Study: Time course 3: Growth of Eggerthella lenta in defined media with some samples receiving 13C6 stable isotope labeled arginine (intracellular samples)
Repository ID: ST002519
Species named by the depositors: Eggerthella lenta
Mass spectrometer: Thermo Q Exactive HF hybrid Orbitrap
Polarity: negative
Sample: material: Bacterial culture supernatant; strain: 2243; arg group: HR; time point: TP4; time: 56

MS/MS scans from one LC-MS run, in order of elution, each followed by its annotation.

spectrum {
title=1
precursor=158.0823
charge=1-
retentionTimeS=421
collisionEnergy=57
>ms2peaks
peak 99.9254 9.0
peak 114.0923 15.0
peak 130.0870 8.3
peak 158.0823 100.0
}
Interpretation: Likely formula C7H13NO3 ([M-H]-, ion C7H12NO3-). Confidence 0.99.
Peaks: 114.0923 = C6H12NO-; 130.0870 = C6H12NO2-; 158.0823 = C7H12NO3- precursor
Possible structures for C7H13NO3 [M-H]- (probability): 3-amino-5-methyl-2-oxohexanoic acid, CC(C)CC(N)C(=O)C(=O)O 0.09; 2-formamido-4-methylpentanoic acid, CC(C)CC(NC=O)C(=O)O 0.09; 2-formamido-3-methylpentanoic acid, CCC(C)C(NC=O)C(=O)O 0.06; 3-amino-4-methyl-2-oxohexanoic acid, CCC(C)C(N)C(=O)C(=O)O 0.05; 2-(2-methylbutylamino)-2-oxoacetic acid, CCC(C)CNC(=O)C(=O)O 0.05; other 0.66

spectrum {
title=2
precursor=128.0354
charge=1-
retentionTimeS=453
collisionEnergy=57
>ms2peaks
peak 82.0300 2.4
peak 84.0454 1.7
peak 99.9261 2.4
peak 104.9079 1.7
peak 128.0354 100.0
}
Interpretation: Composition C5H6NO3-; not identified further. Confidence 1.00.
Peaks: 82.0300 = C4H4NO-; 84.0454 = C4H6NO-; 128.0354 = C5H6NO3- precursor

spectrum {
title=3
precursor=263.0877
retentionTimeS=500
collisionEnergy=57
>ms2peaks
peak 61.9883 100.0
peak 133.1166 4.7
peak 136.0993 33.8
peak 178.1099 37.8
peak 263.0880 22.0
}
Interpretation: No annotation.

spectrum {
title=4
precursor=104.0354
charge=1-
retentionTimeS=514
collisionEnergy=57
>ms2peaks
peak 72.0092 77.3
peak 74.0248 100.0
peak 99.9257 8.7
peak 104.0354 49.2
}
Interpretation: C3H7NO3, seen as [M-H]-; assigned to SERINE, NC(CO)C(=O)O. Likely class: Carboxylic acids and derivatives. Confidence 0.92.
Peaks: 72.0092 = C2H2NO2-; 74.0248 = C2H4NO2- glycinate; 104.0354 = C3H6NO3- precursor
Possible structures for C3H7NO3 [M-H]- (probability): SERINE, NC(CO)C(=O)O 0.92; other 0.08

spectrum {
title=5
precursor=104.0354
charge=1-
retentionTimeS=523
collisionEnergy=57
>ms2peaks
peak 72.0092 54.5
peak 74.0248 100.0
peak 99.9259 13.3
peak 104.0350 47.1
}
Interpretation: C3H7NO3, seen as [M-H]-; assigned to SERINE, NC(CO)C(=O)O. Likely class: Carboxylic acids and derivatives. Confidence 0.92.
Peaks: 72.0092 = C2H2NO2-; 74.0248 = C2H4NO2- glycinate; 104.0350 = C3H6NO3- precursor
Possible structures for C3H7NO3 [M-H]- (probability): SERINE, NC(CO)C(=O)O 0.92; other 0.08

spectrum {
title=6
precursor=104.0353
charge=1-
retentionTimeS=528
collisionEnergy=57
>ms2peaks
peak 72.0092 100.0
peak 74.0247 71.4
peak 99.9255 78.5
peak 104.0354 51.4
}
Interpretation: C3H7NO3, seen as [M-H]-; assigned to SERINE, NC(CO)C(=O)O. Likely class: Carboxylic acids and derivatives. Confidence 0.92.
Peaks: 72.0092 = C2H2NO2-; 74.0247 = C2H4NO2- glycinate; 104.0354 = C3H6NO3- precursor
Possible structures for C3H7NO3 [M-H]- (probability): SERINE, NC(CO)C(=O)O 0.92; other 0.08

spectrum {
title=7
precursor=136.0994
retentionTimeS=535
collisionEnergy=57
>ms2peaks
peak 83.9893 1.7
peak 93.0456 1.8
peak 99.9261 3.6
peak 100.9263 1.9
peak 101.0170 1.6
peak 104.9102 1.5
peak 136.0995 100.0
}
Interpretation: No confident match or formula.

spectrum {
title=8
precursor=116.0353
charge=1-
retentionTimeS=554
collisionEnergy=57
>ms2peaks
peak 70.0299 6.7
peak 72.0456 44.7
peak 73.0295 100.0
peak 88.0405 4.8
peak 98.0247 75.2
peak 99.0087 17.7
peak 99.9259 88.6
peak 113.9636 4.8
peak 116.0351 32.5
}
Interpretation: Composition C4H6NO3-; not identified further. Confidence 1.00.
Peaks: 70.0299 = C3H4NO-; 72.0456 = C3H6NO-; 73.0295 = C3H5O2-; 88.0405 = C3H6NO2-; 98.0247 = C4H4NO2-; 99.0087 = C4H3O3-; 116.0351 = C4H6NO3- precursor

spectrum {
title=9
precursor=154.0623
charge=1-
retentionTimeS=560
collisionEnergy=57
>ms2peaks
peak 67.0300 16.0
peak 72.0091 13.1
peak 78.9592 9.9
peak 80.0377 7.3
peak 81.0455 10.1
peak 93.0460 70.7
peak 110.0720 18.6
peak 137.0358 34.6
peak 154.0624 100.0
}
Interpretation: histidine, C6H9N3O2, [M-H]-, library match (level 2). SMILES NC(Cc1cnc[nH]1)C(=O)O. Compound class: Carboxylic acids and derivatives.
Peaks: 67.0300 = C3H3N2-; 72.0091 = C2H2NO2-; 80.0377 = C4H4N2-•; 81.0455 = C4H5N2-; 93.0460 = C5H5N2-; 110.0720 = C5H8N3-; 137.0358 = C6H5N2O2-; 154.0624 = C6H8N3O2- precursor

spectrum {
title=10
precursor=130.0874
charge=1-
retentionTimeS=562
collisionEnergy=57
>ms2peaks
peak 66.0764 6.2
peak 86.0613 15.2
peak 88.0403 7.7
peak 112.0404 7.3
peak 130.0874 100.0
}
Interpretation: Likely formula C6H13NO2 ([M-H]-, ion C6H12NO2-). Likely class: Carboxylic acids and derivatives. Confidence 0.95.
Peaks: 86.0613 = C4H8NO-; 88.0403 = C3H6NO2-; 130.0874 = C6H12NO2- precursor
Possible structures for C6H13NO2 [M-H]- (probability): Leucine, CC(C)CC(N)C(=O)O 0.14; other 0.86

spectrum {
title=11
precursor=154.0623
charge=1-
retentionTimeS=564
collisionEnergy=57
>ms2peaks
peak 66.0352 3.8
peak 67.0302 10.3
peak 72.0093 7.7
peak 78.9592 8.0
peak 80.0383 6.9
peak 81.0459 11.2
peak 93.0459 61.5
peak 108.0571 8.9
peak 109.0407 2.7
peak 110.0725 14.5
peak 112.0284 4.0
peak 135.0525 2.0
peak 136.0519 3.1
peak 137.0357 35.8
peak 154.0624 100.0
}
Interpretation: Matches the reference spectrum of histidine. Formula C6H9N3O2, ion [M-H]-, structure NC(Cc1cnc[nH]1)C(=O)O. A positional isomer or stereoisomer could give the same spectrum. Class: Organic acids and derivatives > Carboxylic acids and derivatives.
Peaks: 66.0352 = C4H4N-; 67.0302 = C3H3N2-; 72.0093 = C2H2NO2-; 80.0383 = C4H4N2-•; 81.0459 = C4H5N2-; 93.0459 = C5H5N2-; 108.0571 = C5H6N3-; 109.0407 = C5H5N2O-; 110.0725 = C5H8N3-; 136.0519 = C6H6N3O-; 137.0357 = C6H5N2O2-; 154.0624 = C6H8N3O2- precursor

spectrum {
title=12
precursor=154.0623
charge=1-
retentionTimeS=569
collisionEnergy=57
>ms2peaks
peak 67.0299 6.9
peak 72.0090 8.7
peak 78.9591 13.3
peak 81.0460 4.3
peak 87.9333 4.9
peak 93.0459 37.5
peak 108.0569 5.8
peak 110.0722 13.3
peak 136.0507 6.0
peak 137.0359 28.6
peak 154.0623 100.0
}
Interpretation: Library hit: histidine; C6H9N3O2; [M-H]-; c1ncc(CC(N)C(=O)O)[nH]1. Class: Organic acids and derivatives > Carboxylic acids and derivatives.
Peaks: 67.0299 = C3H3N2-; 72.0090 = C2H2NO2-; 81.0460 = C4H5N2-; 93.0459 = C5H5N2-; 108.0569 = C5H6N3-; 110.0722 = C5H8N3-; 137.0359 = C6H5N2O2-; 154.0623 = C6H8N3O2- precursor
